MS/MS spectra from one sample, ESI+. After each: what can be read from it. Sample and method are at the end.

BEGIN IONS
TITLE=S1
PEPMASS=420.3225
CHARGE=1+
110.0711 342 C5H8N3+
122.0835 44
156.0778 445
157.0840 102
252.2663 122
331.1577 50
349.8846 47
351.7153 56
355.2148 53
373.9657 50
377.2367 56
406.6529 50
418.3123 81
420.3244 999 precursor
END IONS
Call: C24H42N3O3+; most likely C24H41N3O3 as [M+H]+. No structure assigned. Confidence 0.98. RT = 5.9 min

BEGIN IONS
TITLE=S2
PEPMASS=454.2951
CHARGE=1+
155.0148 19
216.0391 20
216.0669 62
282.2798 103 C18H36NO+
283.2875 19
313.2092 21
313.2745 999 C19H37O3+
314.2792 229
315.2805 73
393.2409 68 C19H38O6P+
394.2512 18
436.2828 206 C21H43NO6P+
437.2825 66
454.2933 635 precursor
END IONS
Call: lysophosphatidylethanolamine; LPE 16:0; C21H44NO7P; [M+H]+. RT = 5.9 min

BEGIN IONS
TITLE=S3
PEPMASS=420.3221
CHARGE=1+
85.0276 46 C4H5O2+
98.9726 46
110.0710 267 C5H8N3+
111.0717 33
140.9276 44
156.0766 586 C6H10N3O2+
157.0523 36
264.0266 42
301.1510 52
393.1702 42
394.9708 36
402.2917 58
418.3083 72
420.3236 999 precursor
END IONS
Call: C24H42N3O3+; most likely C24H41N3O3 as [M+H]+. No structure assigned. Confidence 0.96. RT = 5.9 min

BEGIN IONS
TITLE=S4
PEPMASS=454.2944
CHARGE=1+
155.0118 17
198.0541 30
216.0636 33
282.2815 114
283.2840 20
313.2751 999 C19H37O3+
314.2797 238
315.2866 22
393.2435 78
394.2495 29
436.2832 174 C21H43NO6P+
437.2930 39
452.3048 13
454.2943 573 precursor
END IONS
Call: [M+H]+ of LPE 16:0, C21H44NO7P (rule-based lipid annotation). Branching and the place of the chain on the backbone are not determined. RT = 5.9 min

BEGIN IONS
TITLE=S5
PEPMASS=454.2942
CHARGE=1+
85.0991 19
155.0135 26
198.0549 18
216.0618 44 C5H15NO6P+
239.2343 15
282.2793 78 C18H36NO+
313.2747 999 C19H37O3+
314.2806 230
315.2776 16
393.2444 48
394.2426 17
436.2859 182
437.2838 49
454.2959 561 precursor
END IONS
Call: [M+H]+ of LPE 16:0, C21H44NO7P (rule-based lipid annotation). RT = 5.9 min

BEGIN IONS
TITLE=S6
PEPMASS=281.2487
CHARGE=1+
83.0851 500 C6H11+
95.0853 225 C7H11+
97.1009 743 C7H13+
109.1014 208 C8H13+
111.1165 397 C8H15+
125.1330 177 C9H17+
147.1169 162 C11H15+
161.1323 214
165.1267 177 C11H17O+
175.1494 161
179.1438 187 C12H19O+
245.2270 629 C18H29+
263.2377 999 C18H31O+
264.2435 166
END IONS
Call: Composition C18H33O2+; not identified further. Class: Fatty Acyls. Confidence 1.00. RT = 6.0 min

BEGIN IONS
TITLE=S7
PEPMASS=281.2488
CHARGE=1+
81.0693 224 C6H9+
83.0848 534 C6H11+
95.0848 255 C7H11+
97.1005 710 C7H13+
109.1004 225 C8H13+
111.1163 407 C8H15+
125.1325 291 C9H17+
147.1171 219 C11H15+
165.1278 191 C11H17O+
179.1438 202 C12H19O+
193.1593 192 C13H21O+
245.2265 647 C18H29+
263.2380 999 C18H31O+
264.2417 222
END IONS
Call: Composition C18H33O2+; not identified further. Class: Fatty Acyls. Confidence 1.00. RT = 6.0 min

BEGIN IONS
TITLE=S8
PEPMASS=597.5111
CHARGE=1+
83.0855 122 C6H11+
97.1005 172 C7H13+
111.1168 156 C8H15+
125.1329 143 C9H17+
139.1485 76 C10H19+
165.1275 71 C11H17O+
179.1426 86 C12H19O+
211.1696 67 C13H23O2+
225.1857 70 C14H25O2+
245.2275 283 C18H29+
263.2382 711 C18H31O+
264.2412 134
281.2485 999 C18H33O2+
282.2515 205
END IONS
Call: Composition C36H69O6+; not identified further. Confidence 0.99. RT = 6.0 min

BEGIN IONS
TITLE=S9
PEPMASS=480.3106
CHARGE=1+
81.0723 148
135.0820 85
165.0900 112 C10H13O2+
257.1526 79
284.1823 82
308.3014 257
337.2733 123 C21H37O3+
339.2890 999 C21H39O3+
340.2903 233
344.2345 85 C18H35NO3P+
419.2563 101 C21H40O6P+
434.2438 126
444.3499 88
480.3052 435
END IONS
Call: LPE 18:1, C23H46NO7P, [M+H]+; lysophosphatidylethanolamine by its class-specific fragments. RT = 6.1 min

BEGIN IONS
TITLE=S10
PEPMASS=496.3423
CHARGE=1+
86.0950 71
104.1069 459 C5H14NO+
123.0403 38
125.0032 106
166.0664 59 C12H8N+
184.0748 868
185.0758 84
223.0795 53
254.1056 49
313.2839 79
326.0176 49
425.7504 47
478.3468 41
496.3414 999 precursor
END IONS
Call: LPC 16:0, C24H50NO7P, [M+H]+; lysophosphatidylcholine by its class-specific fragments. RT = 6.2 min

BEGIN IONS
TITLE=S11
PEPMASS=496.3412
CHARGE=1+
86.0953 35 C5H12N+
104.1075 383 C5H14NO+
114.0021 50
124.9925 40
136.0783 54
149.0136 35
159.1210 31
184.0743 750
185.0718 122
313.2778 42
406.7226 32
419.2559 33 C21H40O6P+
478.3312 64 C24H49NO6P+
496.3402 999 precursor
END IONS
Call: Lipid: LPC 16:0 (C24H50NO7P, [M+H]+). RT = 6.2 min

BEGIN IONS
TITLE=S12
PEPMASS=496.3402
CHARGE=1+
104.1079 363 C5H14NO+
105.1115 69
124.9994 152 C2H6O4P+
184.0748 879 C12H10NO+
185.0749 98
258.1126 88
313.2722 64 C19H37O3+
314.2750 74
349.1624 47
452.0324 47
478.3191 85
493.3127 48
494.3562 69
496.3394 999 precursor
END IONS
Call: Fragments are those of a lysophosphatidylcholine. Mass fits LPC 16:0, C24H50NO7P, as [M+H]+. RT = 6.2 min

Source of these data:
Source: Homo sapiens
Acquired on: impact
Preparation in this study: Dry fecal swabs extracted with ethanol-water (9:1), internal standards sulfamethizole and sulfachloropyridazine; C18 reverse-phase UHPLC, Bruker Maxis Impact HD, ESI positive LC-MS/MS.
Run details: material: feces; extract: ethanol-water (9:1); clinical group: healthy; method: C18 reverse phase, ESI positive, Maxis Impact HD; time: day 0
Project: Malawi Legume Study
MassIVE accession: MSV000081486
